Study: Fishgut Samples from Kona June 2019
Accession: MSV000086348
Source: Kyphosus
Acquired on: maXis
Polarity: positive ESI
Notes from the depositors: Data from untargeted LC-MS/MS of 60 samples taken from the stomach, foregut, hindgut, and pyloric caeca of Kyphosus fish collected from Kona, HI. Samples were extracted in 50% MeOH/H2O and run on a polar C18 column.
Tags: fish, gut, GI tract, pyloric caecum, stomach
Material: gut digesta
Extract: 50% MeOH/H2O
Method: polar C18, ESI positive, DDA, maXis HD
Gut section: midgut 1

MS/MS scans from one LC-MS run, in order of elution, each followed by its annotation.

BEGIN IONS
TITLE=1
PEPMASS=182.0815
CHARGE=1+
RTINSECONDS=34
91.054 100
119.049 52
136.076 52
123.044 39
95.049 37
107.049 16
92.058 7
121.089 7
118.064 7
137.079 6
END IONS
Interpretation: Level 2: Tyrosine | C9H11NO3 | [M+H]+ | NC(Cc1ccc(O)cc1)C(=O)O A positional isomer or stereoisomer could give the same spectrum. Class: Organic acids and derivatives > Carboxylic acids and derivatives.
Fragment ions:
- m/z 136.076 C8H10NO+ tyrosine immonium
- m/z 123.044 C7H7O2+ (C2H5NO lost)
- m/z 119.049 C8H7O+ (CH5NO2 lost)
- m/z 118.064 C8H8N+ (CH2O2 + H2O lost)
- m/z 107.049 C7H7O+ hydroxybenzyl
- m/z 95.049 C6H7O+ (C3H5NO2 lost)
- m/z 91.054 C7H7+ benzyl/tropylium

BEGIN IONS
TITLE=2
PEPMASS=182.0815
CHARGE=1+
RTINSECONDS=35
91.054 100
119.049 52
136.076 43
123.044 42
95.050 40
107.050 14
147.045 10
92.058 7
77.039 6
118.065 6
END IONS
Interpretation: [M+H]+, C9H11NO3, NC(Cc1ccc(O)cc1)C(=O)O, Tyrosine [level 2]. Compound class: Carboxylic acids and derivatives.
Fragment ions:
- m/z 147.045 C9H7O2+ (H2O + NH3 lost)
- m/z 136.076 C8H10NO+ tyrosine immonium
- m/z 123.044 C7H7O2+ (C2H5NO lost)
- m/z 119.049 C8H7O+ (CH5NO2 lost)
- m/z 107.050 C7H7O+ hydroxybenzyl
- m/z 95.050 C6H7O+ (C3H5NO2 lost)
- m/z 91.054 C7H7+ benzyl/tropylium
- m/z 77.039 C6H5+ phenyl

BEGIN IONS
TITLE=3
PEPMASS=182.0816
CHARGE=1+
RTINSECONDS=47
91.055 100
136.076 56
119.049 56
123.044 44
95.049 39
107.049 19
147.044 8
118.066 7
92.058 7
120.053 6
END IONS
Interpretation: Neutral formula C9H11NO3 ([M+H]+); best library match Tyrosine, SMILES NC(Cc1ccc(O)cc1)C(=O)O. Belongs to Organic acids and derivatives > Carboxylic acids and derivatives.
Fragment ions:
- m/z 147.044 C9H7O2+ (H2O + NH3 lost)
- m/z 136.076 C8H10NO+ tyrosine immonium
- m/z 123.044 C7H7O2+ (C2H5NO lost)
- m/z 119.049 C8H7O+ (CH5NO2 lost)
- m/z 118.066 C8H8N+ (CH2O2 + H2O lost)
- m/z 107.049 C7H7O+ hydroxybenzyl
- m/z 95.049 C6H7O+ (C3H5NO2 lost)
- m/z 91.055 C7H7+ benzyl/tropylium

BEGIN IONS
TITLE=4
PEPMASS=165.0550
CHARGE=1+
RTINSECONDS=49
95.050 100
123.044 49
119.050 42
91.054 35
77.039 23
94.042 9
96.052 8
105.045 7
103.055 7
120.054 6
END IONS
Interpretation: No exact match. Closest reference: Tropic acid, O=C(O)C(CO)c1ccccc1 ([M+H-H2O]+ 149.0597), shifted by +15.9949 (+O). Ion formula C9H9O3+. Treat the relationship as a lead only.
Fragment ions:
- m/z 123.044 C7H7O2+ (C2H2O lost)
- m/z 119.050 C8H7O+ (CH2O2 lost)
- m/z 103.055 C8H7+ (CH2O3 lost)
- m/z 95.050 C6H7O+ (C3H2O2 lost)
- m/z 91.054 C7H7+ (C2H2O3 lost)
- m/z 77.039 C6H5+ (C3H4O3 lost)

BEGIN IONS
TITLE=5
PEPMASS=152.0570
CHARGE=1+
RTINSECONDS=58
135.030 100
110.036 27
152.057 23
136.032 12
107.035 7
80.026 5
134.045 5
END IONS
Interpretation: Ion formula C5H6N5O+; adduct and structure open. Likely class: Imidazopyrimidines. (p = 1.00).
Fragment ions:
- m/z 152.057 C5H6N5O+ precursor
- m/z 135.030 C5H3N4O+ (NH3 lost)
- m/z 110.036 C4H4N3O+ (CH2N2 lost)
- m/z 107.035 C4H3N4+ (CH3NO lost)

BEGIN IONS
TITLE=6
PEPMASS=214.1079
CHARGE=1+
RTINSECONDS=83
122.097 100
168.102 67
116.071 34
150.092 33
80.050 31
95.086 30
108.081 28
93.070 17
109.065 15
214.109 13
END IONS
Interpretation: Level 3: C10H15NO4 | [M+H]+ | kainic acid or isomer | OC(=O)CC1C(C(=C)C)CNC1C(=O)O. Compound class: Organic acids and derivatives / Carboxylic acids and derivatives.
Fragment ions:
- m/z 214.109 C10H16NO4+ precursor
- m/z 168.102 C9H14NO2+ (CH2O2 lost)
- m/z 150.092 C9H12NO+ (CH2O2 + H2O lost)
- m/z 122.097 C8H12N+ (C2H4O4 lost)
- m/z 109.065 C7H9O+ (C3H7NO3 lost)
- m/z 108.081 C7H10N+ (C3H6O4 lost)
- m/z 95.086 C7H11+ (C3H5NO4 lost)
- m/z 93.070 C7H9+ (C3H7NO4 lost)
- m/z 80.050 C5H6N+ (C5H10O4 lost)

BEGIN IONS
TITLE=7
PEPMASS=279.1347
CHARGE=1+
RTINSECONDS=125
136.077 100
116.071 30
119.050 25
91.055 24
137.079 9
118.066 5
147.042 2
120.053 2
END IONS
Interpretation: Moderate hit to tyrosyl-proline, NC(Cc1ccc(O)cc1)C(=O)N1CCCC1C(=O)O; C14H18N2O4 as [M+H]+. The formula is firmer than the structure. Compound class: Organic acids and derivatives > Carboxylic acids and derivatives.
Fragment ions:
- m/z 136.077 C8H10NO+ (C6H9NO3 lost)
- m/z 119.050 C8H7O+ (C6H12N2O3 lost)
- m/z 118.066 C8H8N+ (C6H11NO4 lost)
- m/z 116.071 C5H10NO2+ (C9H9NO2 lost)
- m/z 91.055 C7H7+ (C7H12N2O4 lost)

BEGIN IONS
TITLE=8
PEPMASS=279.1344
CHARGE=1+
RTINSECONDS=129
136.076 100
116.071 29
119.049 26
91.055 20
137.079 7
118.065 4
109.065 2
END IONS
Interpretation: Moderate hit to tyrosyl-proline, NC(Cc1ccc(O)cc1)C(=O)N1CCCC1C(=O)O; C14H18N2O4 as [M+H]+. The formula is firmer than the structure. Compound class: Carboxylic acids and derivatives.
Fragment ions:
- m/z 136.076 C8H10NO+ (C6H9NO3 lost)
- m/z 119.049 C8H7O+ (C6H12N2O3 lost)
- m/z 118.065 C8H8N+ (C6H11NO4 lost)
- m/z 116.071 C5H10NO2+ (C9H9NO2 lost)
- m/z 91.055 C7H7+ (C7H12N2O4 lost)

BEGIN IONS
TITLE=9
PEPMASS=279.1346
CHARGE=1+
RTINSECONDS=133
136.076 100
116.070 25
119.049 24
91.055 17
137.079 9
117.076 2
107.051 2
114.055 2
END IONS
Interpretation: Tentative: tyrosyl-proline (C14H18N2O4, [M+H]+), NC(Cc1ccc(O)cc1)C(=O)N1CCCC1C(=O)O, or a close isomer. Class: Organic acids and derivatives / Carboxylic acids and derivatives.
Fragment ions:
- m/z 136.076 C8H10NO+ (C6H9NO3 lost)
- m/z 119.049 C8H7O+ (C6H12N2O3 lost)
- m/z 116.070 C5H10NO2+ (C9H9NO2 lost)
- m/z 114.055 C5H8NO2+ (C9H11NO2 lost)
- m/z 91.055 C7H7+ (C7H12N2O4 lost)

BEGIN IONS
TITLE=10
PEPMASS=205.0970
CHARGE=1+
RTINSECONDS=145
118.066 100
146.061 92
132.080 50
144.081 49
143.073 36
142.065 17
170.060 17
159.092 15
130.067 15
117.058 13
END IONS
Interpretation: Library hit: Tryptophan; C11H12N2O2; [M+H]+; NC(Cc1c[nH]c2ccccc12)C(=O)O. (Organoheterocyclic compounds > Indoles and derivatives).
Fragment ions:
- m/z 170.060 C11H8NO+ (H2O + NH3 lost)
- m/z 159.092 C10H11N2+ tryptophan immonium
- m/z 146.061 C9H8NO+ (C2H5NO lost)
- m/z 144.081 C10H10N+ (CH3NO2 lost)
- m/z 143.073 C10H9N+•
- m/z 142.065 C10H8N+ (CH5NO2 lost)
- m/z 132.080 C9H10N+ (C2H3NO2 lost)
- m/z 118.066 C8H8N+ (C3H5NO2 lost)
- m/z 117.058 C8H7N+•

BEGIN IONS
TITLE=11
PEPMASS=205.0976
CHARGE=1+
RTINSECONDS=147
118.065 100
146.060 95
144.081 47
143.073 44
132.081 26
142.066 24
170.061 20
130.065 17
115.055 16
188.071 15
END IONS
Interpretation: Level 2: Tryptophan | C11H12N2O2 | [M+H]+ | NC(Cc1c[nH]c2ccccc12)C(=O)O. Belongs to Indoles and derivatives.
Fragment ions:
- m/z 188.071 C11H10NO2+ (NH3 lost)
- m/z 170.061 C11H8NO+ (H2O + NH3 lost)
- m/z 146.060 C9H8NO+ (C2H5NO lost)
- m/z 144.081 C10H10N+ (CH3NO2 lost)
- m/z 143.073 C10H9N+•
- m/z 142.066 C10H8N+ (CH5NO2 lost)
- m/z 132.081 C9H10N+ (C2H3NO2 lost)
- m/z 130.065 C9H8N+ indolylmethyl (quinolinium)
- m/z 118.065 C8H8N+ (C3H5NO2 lost)
- m/z 115.055 C9H7+ (C2H6N2O2 lost)

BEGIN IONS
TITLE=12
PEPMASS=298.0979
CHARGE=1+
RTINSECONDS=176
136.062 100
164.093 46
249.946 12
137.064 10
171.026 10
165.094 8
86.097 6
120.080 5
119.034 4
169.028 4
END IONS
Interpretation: Likely formula C11H15N5O3S ([M+H]+, ion C11H16N5O3S+). (p = 0.94).
Ranked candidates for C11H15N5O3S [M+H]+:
- 5'-methylthioadenosine, CSCC1OC(n2cnc3c(N)ncnc32)C(O)C1O: 0.26
- CC1(n2cnc3c(N)ncnc32)OC(CO)C(O)C1S: 0.03
- none of these: 0.71
Fragment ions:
- m/z 164.093 C7H10N5+ (C4H6O3S lost)
- m/z 136.062 C5H6N5+ (C6H10O3S lost)
- m/z 120.080 C8H10N+ (C3H6N4O3S lost)
- m/z 86.097 C5H12N+

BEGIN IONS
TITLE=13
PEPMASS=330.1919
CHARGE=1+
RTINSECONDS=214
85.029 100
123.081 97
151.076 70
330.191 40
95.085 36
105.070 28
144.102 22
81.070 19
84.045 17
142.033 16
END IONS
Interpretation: Level 3: CAR 9:2;O2 | C16H27NO6 | [M+H]+.
Fragment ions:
- m/z 330.191 C16H28NO6+ precursor
- m/z 151.076 C9H11O2+ (C7H17NO4 lost)
- m/z 144.102 C7H14NO2+ (C9H14O4 lost)
- m/z 123.081 C8H11O+
- m/z 105.070 C8H9+
- m/z 95.085 C7H11+
- m/z 85.029 C4H5O2+
- m/z 84.045 C4H6NO+
- m/z 81.070 C6H9+

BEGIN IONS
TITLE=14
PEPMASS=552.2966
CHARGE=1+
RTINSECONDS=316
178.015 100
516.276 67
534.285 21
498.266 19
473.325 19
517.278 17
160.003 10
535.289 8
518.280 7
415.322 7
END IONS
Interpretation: Level 3: related to the [M+Na]+ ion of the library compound, CC(CCC(=O)NC(CCS(=O)(=O)O)C(=O)O)C1CCC2C3C(O)CC4CC(O)CCC4(C)C3CCC12C, with -CO (-27.9949 Da). So [M+Na]+ of C27H47NO7S. The scaffold is a hypothesis.
Fragment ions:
- m/z 534.285 C27H45NNaO6S+ (H2O lost)

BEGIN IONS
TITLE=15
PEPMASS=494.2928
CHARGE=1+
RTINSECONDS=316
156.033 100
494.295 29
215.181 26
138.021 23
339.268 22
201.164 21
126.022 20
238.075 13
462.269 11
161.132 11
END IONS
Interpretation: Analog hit: a known compound | CC(CCC(=O)NC(CCS(=O)(=O)O)C(=O)O)C1CCC2C3C(O)CC4CC(O)CCC4(C)C3CCC12C | [M+H-2H2O]+ | delta -27.9949 | -CO. Ion formula C27H44NO5S+. The link is tentative.
Fragment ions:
- m/z 494.295 C27H44NO5S+ precursor
- m/z 339.268 C24H35O+ (C3H9NO4S lost)
- m/z 238.075 C8H16NO5S+
- m/z 215.181 C16H23+
- m/z 201.164 C15H21+
- m/z 161.132 C12H17+
- m/z 156.033 C3H10NO4S+
- m/z 138.021 C3H8NO3S+

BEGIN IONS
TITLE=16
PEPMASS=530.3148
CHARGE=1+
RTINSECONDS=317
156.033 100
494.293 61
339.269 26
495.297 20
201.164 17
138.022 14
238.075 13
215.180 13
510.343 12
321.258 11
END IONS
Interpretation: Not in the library, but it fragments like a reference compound (CC(CCC(=O)NC(CCS(=O)(=O)O)C(=O)O)C1CCC2C3C(O)CC4CC(O)CCC4(C)C3CCC12C) offset by -27.9949 = -CO. So [M+H]+ of C27H47NO7S.
Fragment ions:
- m/z 494.293 C27H44NO5S+ (2 H2O lost)
- m/z 339.269 C24H35O+ (C3H13NO6S lost)
- m/z 321.258 C24H33+
- m/z 238.075 C8H16NO5S+
- m/z 215.180 C16H23+
- m/z 201.164 C15H21+
- m/z 156.033 C3H10NO4S+
- m/z 138.022 C3H8NO3S+

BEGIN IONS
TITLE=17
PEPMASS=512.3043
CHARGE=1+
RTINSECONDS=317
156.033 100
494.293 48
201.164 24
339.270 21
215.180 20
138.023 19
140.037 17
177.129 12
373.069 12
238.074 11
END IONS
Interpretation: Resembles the [M+H-H2O]+ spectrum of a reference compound (CC(CCC(=O)NC(CCS(=O)(=O)O)C(=O)O)C1CCC2C3C(O)CC4CC(O)CCC4(C)C3CCC12C, m/z 540.2990); the precursor differs by -CO. That gives C27H46NO6S+. The scaffold is a hypothesis.
Fragment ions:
- m/z 494.293 C27H44NO5S+ (H2O lost)
- m/z 339.270 C24H35O+ (C3H11NO5S lost)
- m/z 238.074 C8H16NO5S+
- m/z 215.180 C16H23+
- m/z 201.164 C15H21+
- m/z 156.033 C3H10NO4S+

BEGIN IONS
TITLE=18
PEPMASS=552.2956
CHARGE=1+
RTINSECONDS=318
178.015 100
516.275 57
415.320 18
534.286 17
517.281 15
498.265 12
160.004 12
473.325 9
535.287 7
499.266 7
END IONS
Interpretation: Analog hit: a known compound | CC(CCC(=O)NC(CCS(=O)(=O)O)C(=O)O)C1CCC2C3C(O)CC4CC(O)CCC4(C)C3CCC12C | [M+Na]+ | delta -27.9949 | -CO. That gives C27H47NO7S ([M+Na]+). The link is tentative.
Fragment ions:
- m/z 534.286 C27H45NNaO6S+ (H2O lost)

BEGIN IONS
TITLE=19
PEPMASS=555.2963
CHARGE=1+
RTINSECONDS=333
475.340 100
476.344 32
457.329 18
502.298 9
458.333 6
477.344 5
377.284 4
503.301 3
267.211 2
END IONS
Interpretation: Likely formula C27H48O8S ([M+Na]+, ion C27H48NaO8S+). Likely class: Steroids and steroid derivatives. (p = 0.99).
Fragment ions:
- m/z 475.340 C27H48NaO5+ (SO3 lost)
- m/z 457.329 C27H46NaO4+ (H2O4S lost)

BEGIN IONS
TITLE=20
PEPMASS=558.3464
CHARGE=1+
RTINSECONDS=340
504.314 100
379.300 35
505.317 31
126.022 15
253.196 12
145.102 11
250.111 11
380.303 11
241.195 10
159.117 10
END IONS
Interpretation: Level 3: related to the [M+H-H2O]+ ion of a known compound, CC(CCC(O)C(C)C(=O)NCCS(=O)(=O)O)C1CCC2C3C(O)CC4CC(O)CCC4(C)C3CC(O)C12C, with +H2 (+2.0157 Da). Ion formula C29H52NO7S+. The scaffold is a hypothesis.
Fragment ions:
- m/z 504.314 C29H46NO4S+ (3 H2O lost)
- m/z 379.300 C27H39O+ (C2H13NO6S lost)
- m/z 253.196 C19H25+
- m/z 250.111 C10H20NO4S+
- m/z 241.195 C18H25+
- m/z 159.117 C12H15+
- m/z 145.102 C11H13+
- m/z 126.022 C2H8NO3S+

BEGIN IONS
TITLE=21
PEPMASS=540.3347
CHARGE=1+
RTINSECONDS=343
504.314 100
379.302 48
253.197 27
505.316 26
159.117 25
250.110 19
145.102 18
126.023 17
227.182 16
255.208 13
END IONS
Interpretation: Ion formula C29H50NO6S+; adduct and structure open. Likely class: Steroids and steroid derivatives. (p = 0.96).
Ranked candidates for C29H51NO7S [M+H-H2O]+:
- CC(CCCC(C)C1CCC2C3C(O)CC4CC(O)CCC4(C)C3CC(O)C12C)C(=O)NCCS(=O)(=O)O: 0.30
- CC(CCCC(C)C1CCC2C3C(O)CC4CC(O)CC(O)C4(C)C3CCC12C)C(=O)NCCS(=O)(=O)O: 0.03
- none of these: 0.67
Fragment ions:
- m/z 504.314 C29H46NO4S+ (2 H2O lost)
- m/z 253.197 C19H25+
- m/z 250.110 C10H20NO4S+
- m/z 227.182 C14H27S+
- m/z 159.117 C12H15+
- m/z 145.102 C11H13+
- m/z 126.023 C2H8NO3S+

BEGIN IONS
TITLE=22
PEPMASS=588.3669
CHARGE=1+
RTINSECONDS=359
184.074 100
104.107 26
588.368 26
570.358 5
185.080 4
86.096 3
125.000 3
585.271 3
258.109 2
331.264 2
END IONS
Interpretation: Lipid PC 22:3 (C30H54NO8P, [M+H]+); chains and positions are not fixed. (p = 0.93).
Fragment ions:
- m/z 588.368 C30H55NO8P+ precursor
- m/z 570.358 C30H53NO7P+ (H2O lost)
- m/z 185.080 C9H13O4+
- m/z 184.074 C5H15NO4P+
- m/z 104.107 C5H14NO+

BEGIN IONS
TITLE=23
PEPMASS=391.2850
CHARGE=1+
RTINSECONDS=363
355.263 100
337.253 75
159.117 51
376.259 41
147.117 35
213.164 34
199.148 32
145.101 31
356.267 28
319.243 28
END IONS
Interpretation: Likely formula C24H38O4 ([M+H]+, ion C24H39O4+). Likely class: Steroids and steroid derivatives. (p = 0.77).
Ranked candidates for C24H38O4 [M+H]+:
- 3beta,6beta-Dihydroxychol-4-en-24-oic Acid, CC(CCC(=O)O)C1CCC2C3CC(O)C4=CC(O)CCC4(C)C3CCC12C: 0.06
- 3beta,7beta-Dihydroxychol-5-en-24-oic Acid, CC(CCC(=O)O)C1CCC2C3C(O)C=C4CC(O)CCC4(C)C3CCC12C: 0.06
- none of these: 0.88
Fragment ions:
- m/z 355.263 C24H35O2+ (2 H2O lost)
- m/z 337.253 C24H33O+ (3 H2O lost)
- m/z 319.243 C24H31+ (H8O4 lost)
- m/z 213.164 C16H21+ (C8H18O4 lost)
- m/z 199.148 C15H19+ (C9H20O4 lost)
- m/z 159.117 C12H15+
- m/z 147.117 C11H15+
- m/z 145.101 C11H13+

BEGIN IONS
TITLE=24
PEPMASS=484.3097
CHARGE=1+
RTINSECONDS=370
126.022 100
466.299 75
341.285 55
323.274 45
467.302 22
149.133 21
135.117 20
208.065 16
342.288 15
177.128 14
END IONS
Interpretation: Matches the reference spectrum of Taurolithocholic acid. Formula C26H45NO5S, ion [M+H]+, structure CC(CCC(=O)NCCS(=O)(=O)O)C1CCC2C3CCC4CC(O)CCC4(C)C3CCC12C. (Lipids and lipid-like molecules / Steroids and steroid derivatives).
Fragment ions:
- m/z 466.299 C26H44NO4S+ (H2O lost)
- m/z 341.285 C24H37O+ (C2H9NO4S lost)
- m/z 323.274 C24H35+ (C2H11NO5S lost)
- m/z 208.065 C7H14NO4S+
- m/z 177.128 C12H17O+
- m/z 149.133 C11H17+
- m/z 135.117 C10H15+
- m/z 126.022 C2H8NO3S+

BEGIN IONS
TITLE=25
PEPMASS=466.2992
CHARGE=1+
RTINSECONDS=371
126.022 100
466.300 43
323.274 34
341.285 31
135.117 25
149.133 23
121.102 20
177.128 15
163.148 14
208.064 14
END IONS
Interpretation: Ion formula C26H44NO4S+; adduct and structure open. Likely class: Steroids and steroid derivatives. (p = 1.00).
Fragment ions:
- m/z 466.300 C26H44NO4S+ precursor
- m/z 341.285 C24H37O+ (C2H7NO3S lost)
- m/z 323.274 C24H35+ (C2H9NO4S lost)
- m/z 208.064 C7H14NO4S+
- m/z 177.128 C12H17O+
- m/z 163.148 C12H19+
- m/z 149.133 C11H17+
- m/z 135.117 C10H15+
- m/z 126.022 C2H8NO3S+
- m/z 121.102 C9H13+

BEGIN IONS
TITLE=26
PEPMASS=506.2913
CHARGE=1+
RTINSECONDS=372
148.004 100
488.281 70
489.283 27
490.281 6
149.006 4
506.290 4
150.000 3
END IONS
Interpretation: Likely formula C26H45NO5S ([M+Na]+, ion C26H45NNaO5S+). Likely class: Steroids and steroid derivatives. (p = 1.00).
Ranked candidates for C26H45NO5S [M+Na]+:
- CC(CCC(=O)NCCS(=O)(=O)O)C1CCC2C3C(O)CC4CCCCC4(C)C3CCC12C: 0.08
- CC(CCC(=O)NCCS(=O)(=O)O)C1CCC2C3CCC4CC(O)CCC4(C)C3CC(C)C12: 0.04
- none of these: 0.88
Fragment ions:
- m/z 506.290 C26H45NNaO5S+ precursor
- m/z 488.281 C26H43NNaO4S+ (H2O lost)

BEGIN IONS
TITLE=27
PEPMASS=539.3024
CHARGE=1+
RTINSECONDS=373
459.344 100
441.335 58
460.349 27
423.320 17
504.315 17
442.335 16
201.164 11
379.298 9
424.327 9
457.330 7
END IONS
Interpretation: Likely formula C27H48O7S ([M+Na]+, ion C27H48NaO7S+). Likely class: Steroids and steroid derivatives. (p = 0.81).
Fragment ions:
- m/z 459.344 C27H48NaO4+ (SO3 lost)
- m/z 457.330 C27H46NaO4+ (H2O3S lost)
- m/z 441.335 C27H46NaO3+ (H2O4S lost)
- m/z 201.164 C15H21+

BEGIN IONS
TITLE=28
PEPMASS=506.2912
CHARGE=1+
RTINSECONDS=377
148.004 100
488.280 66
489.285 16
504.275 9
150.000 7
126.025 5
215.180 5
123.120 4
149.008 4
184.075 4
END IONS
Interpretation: Likely formula C26H45NO5S ([M+Na]+, ion C26H45NNaO5S+). Likely class: Steroids and steroid derivatives. (p = 0.99).
Ranked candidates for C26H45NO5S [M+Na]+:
- CC(CCC(=O)NCCS(=O)(=O)O)C1CCC2C3C(O)CC4CCCCC4(C)C3CCC12C: 0.08
- CC(CCC(=O)NCCS(=O)(=O)O)C1CCC2C3CCC4CC(O)CCC4(C)C3CC(C)C12: 0.04
- none of these: 0.88
Fragment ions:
- m/z 488.280 C26H43NNaO4S+ (H2O lost)
- m/z 215.180 C16H23+

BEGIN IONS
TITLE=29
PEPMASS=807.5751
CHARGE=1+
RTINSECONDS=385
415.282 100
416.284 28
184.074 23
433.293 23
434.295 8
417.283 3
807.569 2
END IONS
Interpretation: Ion formula C48H80NaO8+; adduct and structure open. Likely class: Steroids and steroid derivatives. (p = 0.97).
Fragment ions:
- m/z 807.569 C48H80NaO8+ precursor
- m/z 433.293 C24H42NaO5+
- m/z 415.282 C24H40NaO4+
- m/z 184.074 C9H12O4+•

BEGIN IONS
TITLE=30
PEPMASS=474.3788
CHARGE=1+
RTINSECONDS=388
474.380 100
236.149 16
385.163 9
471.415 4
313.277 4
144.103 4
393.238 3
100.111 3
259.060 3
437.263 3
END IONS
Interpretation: [M+H]+ of LDGTS 16:0, C26H51NO6 (rule-based lipid annotation).
Fragment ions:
- m/z 474.380 C26H52NO6+ precursor
- m/z 236.149 C10H22NO5+
